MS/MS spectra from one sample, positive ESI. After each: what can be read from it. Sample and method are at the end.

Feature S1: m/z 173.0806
Moderate (5-30%)	85.0654 [C5H9O+] / 97.0653 [C6H9O+] / 129.0549 [C6H9O3+] / 137.0597 [C8H9O2+] / 149.9405 / 156.1382
Major (>30%)	81.0705 [C6H9+] / 87.0446 [C4H7O2+] / 109.0652 [C7H9O+] / 111.0444 [C6H7O2+] / 127.0755 [C7H11O2+] / 155.0704 [C8H11O3+] / 155.1066 / 173.0809 [C8H13O4+ (precursor)]
Assignment: Ion formula C8H13O4+; adduct and structure open. Estimated probability 0.97. Observed at 89 s.

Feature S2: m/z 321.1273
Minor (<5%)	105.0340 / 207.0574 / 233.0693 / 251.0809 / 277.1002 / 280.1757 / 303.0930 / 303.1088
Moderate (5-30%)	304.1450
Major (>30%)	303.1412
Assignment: No annotation. Observed at 92 s.

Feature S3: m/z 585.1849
Minor (<5%)	124.0492 / 181.0522 / 207.0687 / 273.0800
Moderate (5-30%)	140.0424 / 147.0443 [C9H7O2+] / 165.0548 [C9H9O3+] / 292.0893
Major (>30%)	123.0443 [C7H7O2+] / 139.0390 [C7H7O3+] / 291.0861 [C15H15O6+]
Assignment: Ion formula C26H33O15+; adduct and structure open. Likely class: Flavonoids. Estimated probability 1.00. Observed at 92 s.

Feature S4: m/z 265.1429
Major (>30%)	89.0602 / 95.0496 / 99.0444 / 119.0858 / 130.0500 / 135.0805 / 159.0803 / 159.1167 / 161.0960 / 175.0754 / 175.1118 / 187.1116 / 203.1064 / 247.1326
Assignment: Unknown. Observed at 94 s.

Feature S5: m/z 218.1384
Moderate (5-30%)	87.0445 [C4H7O2+] / 99.0445 [C5H7O2+] / 105.0339 [C7H5O+] / 123.0805 [C8H11O+] / 127.0755 [C7H11O2+] / 137.0959 [C9H13O+] / 141.0911 [C8H13O2+] / 155.1066 [C9H15O2+] / 165.0910 [C10H13O2+] / 172.1331 [C9H18NO2+] / 184.1048 / 194.9436 / 200.1283 [C10H18NO3+]
Major (>30%)	183.1015 [C10H15O3+]
Assignment: Ion formula C10H20NO4+; adduct and structure open. Estimated probability 1.00. Observed at 95 s.

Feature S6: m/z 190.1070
Moderate (5-30%)	95.0870 / 105.9633 / 112.1137 / 116.9663 / 118.0864 [C5H12NO2+] / 121.9663 / 123.9646 / 130.1228 / 139.9821 / 145.1054 / 162.0571 / 172.1356
Major (>30%)	144.1019 [C7H14NO2+] / 167.9793
Assignment: Ion formula C8H16NO4+; adduct and structure open. Likely class: Carboxylic acids and derivatives. Estimated probability 1.00. Observed at 97 s.

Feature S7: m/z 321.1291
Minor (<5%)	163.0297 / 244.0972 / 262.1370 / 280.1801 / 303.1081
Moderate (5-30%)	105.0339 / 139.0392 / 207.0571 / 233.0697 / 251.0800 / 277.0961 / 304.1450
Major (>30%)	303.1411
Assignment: Not annotated. Observed at 97 s.

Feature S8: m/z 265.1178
Minor (<5%)	83.0609 [C4H7N2+] / 101.0713 [C4H9N2O+]
Moderate (5-30%)	84.0449 [C4H6NO+] / 91.0547 [C7H7+ benzyl/tropylium] / 129.0660 [C5H9N2O2+] / 131.0535 / 136.0757 [C8H10NO+ (piece *N=C(O)Cc1ccccc1)] / 147.0763 [C5H11N2O3+]
Major (>30%)	130.0499 [C5H8NO3+ (piece *C(CCC(=N)O)C(=O)O)]
Assignment: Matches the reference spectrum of Phenylacetylglutamine. Formula C13H16N2O4, ion [M+H]+, structure c1ccccc1CC(O)=NC(CCC(=N)O)C(=O)O. Class: Organic acids and derivatives / Carboxylic acids and derivatives. Observed at 98 s.

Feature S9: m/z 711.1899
Moderate (5-30%)	135.0459 / 275.0598 / 301.0703 [C16H13O6+] / 427.1010 [C22H19O9+]
Major (>30%)	123.0443 [C7H7O2+] / 127.0391 [C6H7O3+] / 139.0390 [C7H7O3+] / 163.0390 [C9H7O3+] / 247.0600 [C13H11O5+] / 271.0595 [C15H11O5+] / 287.0544 [C15H11O6+] / 289.0706 [C15H13O6+] / 291.0863 [C15H15O6+] / 409.0910 [C22H17O8+]
Assignment: Likely formula C35H34O16 ([M+H]+, ion C35H35O16+). Likely class: Flavonoids. Estimated probability 0.98. Observed at 100 s.
Chance of each structure for C35H34O16 [M+H]+: 0.16 Oc1cc(O)c2c(c1)OC(c1ccc(O)c(O)c1)C(OC1OCC(O)C(O)C1O)C2c1c(O)cc(O)c2c1OC(c1ccc(O)c(O)c1)C(O)C2 (in silico) | 0.06 Oc1cc(O)c2c(c1)OC(c1ccc(O)c(O)c1)C(O)C2c1c(OC2OCC(O)C(O)C2O)cc(O)c2c1OC(c1ccc(O)c(O)c1)C(O)C2 | 0.78 not listed

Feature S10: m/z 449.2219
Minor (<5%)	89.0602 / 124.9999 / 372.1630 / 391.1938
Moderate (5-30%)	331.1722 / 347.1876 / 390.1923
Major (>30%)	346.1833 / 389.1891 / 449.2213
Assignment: Unknown. Observed at 102 s.

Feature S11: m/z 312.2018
Moderate (5-30%)	85.0289 [C4H5O2+] / 87.0446 [C4H7O2+] / 101.0601 [C5H9O2+] / 131.0703 [C6H11O3+] / 147.0672 / 153.0911 [C9H13O2+] / 175.0970 / 177.1123 / 239.1490 [C10H23O6+] / 312.2007 [C13H30NO7+ (precursor)]
Major (>30%)	89.0602 [C4H9O2+] / 103.0394 [C4H7O3+] / 133.0860 / 297.1540
Assignment: Likely formula C13H26O7 ([M+NH4]+, ion C13H30NO7+). Estimated probability 0.93. Observed at 102 s.

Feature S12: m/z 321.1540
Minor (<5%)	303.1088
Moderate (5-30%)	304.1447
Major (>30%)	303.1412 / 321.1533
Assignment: No annotation. Observed at 103 s.

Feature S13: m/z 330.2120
Minor (<5%)	89.0602 [C4H9O2+] / 157.0858 / 176.0999
Moderate (5-30%)	88.0478 / 131.0703 [C6H11O3+] / 175.0965 [C8H15O4+] / 263.1487 [C12H23O6+]
Major (>30%)	87.0446 [C4H7O2+]
Assignment: Ion formula C13H32NO8+; adduct and structure open. Another ion of the same compound would help confirm this. Estimated probability 0.90. Observed at 104 s.

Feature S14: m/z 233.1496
Minor (<5%)	109.1014 [C8H13+] / 197.1301
Moderate (5-30%)	83.0861 [C6H11+] / 91.0547 [C7H7+] / 95.0860 [C7H11+] / 98.0241 [C4H4NO2+] / 103.0518 / 115.0505 [C4H7N2O2+] / 155.1067 [C9H15O2+] / 172.1332 [C9H18NO2+] / 174.1513
Major (>30%)	85.0402 [C3H5N2O+] / 154.1226 [C9H16NO+] / 233.1495 [C10H21N2O4+ (precursor)]
Assignment: Ion formula C10H21N2O4+; adduct and structure open. Estimated probability 0.99. Observed at 104 s.

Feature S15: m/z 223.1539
Minor (<5%)	123.0805 [C8H11O+] / 149.0959
Moderate (5-30%)	87.0446 [C4H7O2+] / 90.0636 / 93.0702 [C7H9+] / 95.0496 [C6H7O+] / 99.0445 [C5H7O2+] / 103.0757 [C5H11O2+] / 111.0807 [C7H11O+] / 147.1015 [C7H15O3+] / 165.0906 / 207.1374 / 223.1529 [C10H23O5+ (precursor)]
Major (>30%)	89.0602 [C4H9O2+]
Assignment: Likely formula C10H22O5 ([M+H]+, ion C10H23O5+). Estimated probability 0.99. Observed at 105 s.

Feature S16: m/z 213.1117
Minor (<5%)	95.0496 [C6H7O+]
Moderate (5-30%)	91.0548 [C7H7+] / 107.0859 [C8H11+] / 135.0805 [C9H11O+] / 140.0468 / 153.0911 [C9H13O2+] / 155.0703 [C8H11O3+] / 163.0390 / 168.0761 / 195.1013 [C11H15O3+] / 213.1144 [C11H17O4+ (precursor)]
Major (>30%)	107.0495 [C7H7O+] / 163.0753 [C10H11O2+] / 167.0702 [C9H11O3+]
Assignment: Ion formula C11H17O4+; adduct and structure open. Likely class: Phenols. Estimated probability 1.00. Observed at 105 s.

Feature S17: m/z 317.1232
Moderate (5-30%)	81.0341 [C5H5O+] / 167.0702 [C9H11O3+] / 170.0573 [C8H10O4+•] / 178.0623 [C10H10O3+•] / 227.0914 [C11H15O5+] / 251.0913 [C13H15O5+]
Major (>30%)	102.0918 / 182.0574 [C9H10O4+•] / 185.0808 [C9H13O4+] / 194.0574 [C10H10O4+•] / 197.0808 [C10H13O4+] / 209.0808 [C11H13O4+] / 263.0913 [C14H15O5+] / 281.1017 [C14H17O6+]
Assignment: Likely formula C14H20O8 ([M+H]+, ion C14H21O8+). Estimated probability 0.94. Observed at 106 s.

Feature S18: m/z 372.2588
Minor (<5%)	87.0445 / 90.0636 / 178.1152
Moderate (5-30%)	134.0894 / 177.1120 / 221.1382 / 239.1484 [C10H23O6+] / 283.1748 [C12H27O7+] / 328.2045 / 372.2589 [C16H38NO8+ (precursor)]
Major (>30%)	89.0602 [C4H9O2+] / 133.0860 / 327.2010 [C14H31O8+]
Assignment: Likely formula C16H34O8 ([M+NH4]+, ion C16H38NO8+). Likely class: Organooxygen compounds. Estimated probability 0.94. Observed at 107 s.
Chance of each structure for C16H34O8 [M+NH4]+: 0.20 CCOCCOCCOCCOCCOCCOCCOCCO | 0.80 not listed

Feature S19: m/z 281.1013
Moderate (5-30%)	177.1123 / 191.0703 [C11H11O3+] / 204.0780 [C12H12O3+•] / 209.0807 [C11H13O4+] / 219.0653 [C12H11O4+] / 220.0727 [C12H12O4+•] / 235.0959 [C13H15O4+] / 264.0947 / 281.1012 [C14H17O6+ (precursor)]
Major (>30%)	81.0341 [C5H5O+] / 89.0602 [C4H9O2+] / 133.0860 / 221.0806 [C12H13O4+] / 263.0912 [C14H15O5+]
Assignment: Ion formula C14H17O6+; adduct and structure open. Estimated probability 0.99. Observed at 110 s.

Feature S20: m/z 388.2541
Minor (<5%)	87.0446 [C4H7O2+] / 90.0635 / 185.0810 / 239.1488 [C10H23O6+] / 283.1750
Moderate (5-30%)	134.0893 / 177.1122 / 187.0083 [C3H7O9+] / 213.0241 / 256.1542 [C13H22NO4+] / 328.2048
Major (>30%)	89.0603 [C4H9O2+] / 133.0860 / 327.2011 [C14H31O8+]
Assignment: Ion formula C16H38NO9+; adduct and structure open. Likely class: Organooxygen compounds. Estimated probability 0.99. Observed at 110 s.

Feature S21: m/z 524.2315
Moderate (5-30%)	85.0298 / 97.0300 / 115.0392 [C5H7O3+] / 133.0511 / 153.0545 [C8H9O3+] / 163.0752 [C10H11O2+] / 167.0724 [C12H9N+•] / 196.1051 / 197.0839 / 209.0806 [C11H13O4+] / 227.0947 [C14H13NO2+•] / 281.1064
Major (>30%)	185.0808 [C9H13O4+] / 195.1016 [C11H15O3+]
Assignment: Likely formula C22H34O13 ([M+NH4]+, ion C22H38NO13+). Estimated probability 0.99. Observed at 111 s.

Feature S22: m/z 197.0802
Moderate (5-30%)	93.0704 [C7H9+] / 95.0496 [C6H7O+] / 125.0598 [C7H9O2+] / 135.0805 [C9H11O+] / 137.0961 / 151.0749 [C9H11O2+] / 152.0422 / 163.0752 / 181.0859 / 183.0608
Major (>30%)	151.0390 [C8H7O3+] / 179.0702 [C10H11O3+] / 182.0573 [C9H10O4+•] / 197.0806 [C10H13O4+ (precursor)]
Assignment: Ion formula C10H13O4+; adduct and structure open. Estimated probability 1.00. Observed at 111 s.

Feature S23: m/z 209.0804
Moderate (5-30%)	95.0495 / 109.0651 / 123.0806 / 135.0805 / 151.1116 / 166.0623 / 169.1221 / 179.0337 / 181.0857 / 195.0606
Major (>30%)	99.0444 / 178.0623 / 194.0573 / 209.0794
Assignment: Unassigned. Observed at 112 s.

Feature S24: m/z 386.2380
Moderate (5-30%)	85.0290 [C4H5O2+] / 113.0600 [C6H9O2+] / 123.1170 [C9H15+] / 131.0705 [C6H11O3+] / 175.0966 [C8H15O4+] / 177.1122 / 207.1409 / 327.2010 [C14H31O8+] / 386.2354 [C16H36NO9+ (precursor)]
Major (>30%)	87.0446 [C4H7O2+] / 89.0602 [C4H9O2+] / 103.0394 [C4H7O3+] / 133.0860 / 341.1803 [C14H29O9+]
Assignment: Likely formula C16H32O9 ([M+NH4]+, ion C16H36NO9+). Estimated probability 0.94. Observed at 115 s.
Chance of each structure for C16H32O9 [M+NH4]+: 0.11 CCOC(=O)COCCOCCOCCOCCOCCOCCO | 0.03 OCCOCCOCCOC=COCCOCCOCCOCCO (in silico) | 0.86 not listed

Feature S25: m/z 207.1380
Moderate (5-30%)	105.0702 [C8H9+] / 107.0858 [C8H11+] / 109.1015 [C8H13+] / 119.0858 [C9H11+] / 121.1014 [C9H13+] / 123.0806 [C8H11O+] / 145.1012 [C11H13+] / 151.0753 [C9H11O2+] / 189.1273 [C13H17O+]
Major (>30%)	85.0289 [C4H5O2+] / 123.1170 [C9H15+] / 147.1167 [C11H15+] / 149.0961 [C10H13O+] / 207.1378 [C13H19O2+ (precursor)]
Assignment: Ion formula C13H19O2+; adduct and structure open. Estimated probability 0.99. Observed at 115 s.

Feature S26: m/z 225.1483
Moderate (5-30%)	81.0705 [C6H9+] / 107.0858 [C8H11+] / 109.1015 [C8H13+] / 121.1014 [C9H13+] / 123.0807 [C8H11O+] / 124.1203 / 125.0598 [C7H9O2+] / 149.0961 [C10H13O+] / 166.0860 / 167.0702 [C9H11O3+] / 189.1273 [C13H17O+] / 207.1379 [C13H19O2+]
Major (>30%)	85.0290 [C4H5O2+] / 123.1170 [C9H15+]
Assignment: Ion formula C13H21O3+; adduct and structure open. Estimated probability 1.00. Observed at 115 s.

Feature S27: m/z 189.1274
Minor (<5%)	105.9633 / 147.0804 [C10H11O+]
Moderate (5-30%)	105.0702 [C8H9+] / 119.0858 [C9H11+] / 131.0856 [C10H11+] / 139.9821 / 145.1011 [C11H13+] / 147.1168 [C11H15+] / 156.0933 [C12H12+•] / 159.1167 [C12H15+] / 167.9769 / 172.1201
Major (>30%)	171.1167 [C13H15+] / 189.1273 [C13H17O+ (precursor)]
Assignment: Ion formula C13H17O+; adduct and structure open. Estimated probability 1.00. Observed at 116 s.

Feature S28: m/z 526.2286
Moderate (5-30%)	89.0603 [C4H9O2+] / 212.0783 / 225.0908 [C15H13O2+] / 251.1057 [C17H15O2+] / 253.0859 [C16H13O3+] / 269.1168 [C17H17O3+] / 275.1066 [C19H15O2+] / 283.0188 / 293.1168 / 312.1306 / 347.1483 [C19H23O6+] / 465.1736
Major (>30%)	211.0752 [C14H11O2+] / 311.1272
Assignment: Likely formula C25H32O11 ([M+NH4]+, ion C25H36NO11+). Likely class: Diarylheptanoids. Estimated probability 0.98. Observed at 118 s.

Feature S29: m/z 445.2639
Minor (<5%)	103.0393 [C4H7O3+] / 134.0892 / 195.1225 [C8H19O5+] / 445.2669 [C19H41O11+ (precursor)]
Moderate (5-30%)	87.0445 [C4H7O2+] / 90.0636 / 101.0601 [C5H9O2+] / 129.0547 [C6H9O3+] / 145.0858 [C7H13O3+] / 173.0808 [C8H13O4+] / 177.1122 / 283.1708
Major (>30%)	89.0602 [C4H9O2+] / 133.0860
Assignment: Likely formula C19H40O11 ([M+H]+, ion C19H41O11+). Likely class: Glycerolipids. Estimated probability 0.97. Observed at 122 s.

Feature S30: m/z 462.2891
Moderate (5-30%)	87.0455 / 101.0601 [C5H9O2+] / 145.0859 [C7H13O3+] / 169.0496 [C8H9O4+] / 177.1118 / 193.0858 [C11H13O3+] / 195.1227 [C8H19O5+] / 211.0965 [C11H15O4+] / 393.2085 / 394.2126 / 446.2682
Major (>30%)	89.0602 [C4H9O2+] / 133.0860 / 445.2636 [C19H41O11+]
Assignment: Likely formula C19H40O11 ([M+NH4]+, ion C19H44NO11+). Likely class: Glycerolipids. Estimated probability 0.98. Observed at 123 s.

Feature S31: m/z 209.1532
Major (>30%)	93.0703 [C7H9+] / 99.0445 [C5H7O2+] / 105.0702 [C8H9+] / 107.0858 [C8H11+] / 109.0651 [C7H9O+] / 119.0857 [C9H11+] / 123.0806 [C8H11O+] / 131.0872 / 133.1012 / 135.0441 / 135.0805 [C9H11O+] / 151.1117 [C10H15O+] / 193.1342 / 209.1568
Assignment: Likely formula C13H20O2 ([M+H]+, ion C13H21O2+). Estimated probability 0.92. Observed at 123 s.
Chance of each structure for C13H20O2 [M+H]+: 0.09 CC(=O)C=CC12OC1(C)CCCC2(C)C | 0.03 CC(=O)C=CC1C(C)=CC(O)CC1(C)C | 0.88 not listed

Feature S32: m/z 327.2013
Minor (<5%)	87.0445 / 103.0757 / 117.0548 [C5H9O3+] / 134.0892 / 269.1360 / 311.1700
Moderate (5-30%)	90.0635 / 177.1120 / 283.1747 [C12H27O7+] / 327.2057
Major (>30%)	89.0602 [C4H9O2+] / 133.0860
Assignment: Ion formula C14H31O8+; adduct and structure open. Likely class: Organooxygen compounds. Estimated probability 1.00. Observed at 124 s.

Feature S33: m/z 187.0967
Minor (<5%)	96.0893
Moderate (5-30%)	79.0548 [C6H7+] / 81.0704 [C6H9+] / 105.0702 [C8H9+] / 124.0839 / 141.0909 [C8H13O2+] / 151.0753 [C9H11O2+] / 169.0858 [C9H13O3+] / 187.0964 [C9H15O4+ (precursor)]
Major (>30%)	95.0860 [C7H11+] / 123.0806 [C8H11O+]
Assignment: Ion formula C9H15O4+; adduct and structure open. Estimated probability 1.00. Observed at 125 s.

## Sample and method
Species: Homo sapiens
Acquired on: Q Exactive
Preparation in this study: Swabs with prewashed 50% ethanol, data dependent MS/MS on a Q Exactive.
Extract: 50% ethanol swab
Material: skin or object surface swab
Data set: MS Group 4 Person 4.1 through 4.4
Repository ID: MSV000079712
